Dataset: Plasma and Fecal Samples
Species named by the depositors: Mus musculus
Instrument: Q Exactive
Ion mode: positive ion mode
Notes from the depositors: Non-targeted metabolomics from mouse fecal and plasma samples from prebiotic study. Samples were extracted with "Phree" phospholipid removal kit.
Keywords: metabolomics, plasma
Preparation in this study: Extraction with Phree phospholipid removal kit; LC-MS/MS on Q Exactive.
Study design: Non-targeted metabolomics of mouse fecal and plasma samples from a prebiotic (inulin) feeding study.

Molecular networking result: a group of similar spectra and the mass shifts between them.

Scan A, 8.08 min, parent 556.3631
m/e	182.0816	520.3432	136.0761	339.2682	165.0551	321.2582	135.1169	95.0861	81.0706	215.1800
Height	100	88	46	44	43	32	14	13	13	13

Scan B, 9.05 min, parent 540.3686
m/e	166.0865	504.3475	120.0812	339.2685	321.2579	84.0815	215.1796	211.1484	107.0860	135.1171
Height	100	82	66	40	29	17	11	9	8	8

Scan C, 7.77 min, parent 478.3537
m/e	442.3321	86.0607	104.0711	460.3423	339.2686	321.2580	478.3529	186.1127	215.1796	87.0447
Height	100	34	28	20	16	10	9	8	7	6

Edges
A = B +O (15.9945)
A = C +C5H2O (78.0094)

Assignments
A: Neutral losses: H4O2 (two waters) to 520.3432. Level 2: Tyr-DCA | C33H49NO6 | [M+H]+ | CC(CCC(=O)NC(Cc1ccc(O)cc1)C(=O)O)C1CCC2C3CCC4CC(O)CCC4(C)C3CC(O)C12C Ambiguous: Tyr-HDCA (CC(CCC(=O)NC(Cc1ccc(O)cc1)C(=O)O)C1CCC2C3CC(O)C4CC(O)CCC4(C)C3CCC12C) fits too.
B: Assigned ions: 504.3475 C33H46NO3+, 339.2685 C24H35O+, 166.0865 C9H12NO2+, 120.0812 C8H10N+. Level 2: Phe-DCA | C33H49NO5 | [M+H]+ | C1(O)CCC2(C)C(CCC3C2CC(O)C2(C)C(C(C)CCC(=O)NC(Cc4ccccc4)C(=O)O)CCC32)C1 Ambiguous: Phe-HDCA (CC(CCC(=O)NC(Cc1ccccc1)C(=O)O)C1CCC2C3CC(O)C4CC(O)CCC4(C)C3CCC12C) fits too.
C: Ion C28H48NO5+, likely [M+H]+ of C28H47NO5; structure open. Likely class: Steroids and steroid derivatives.
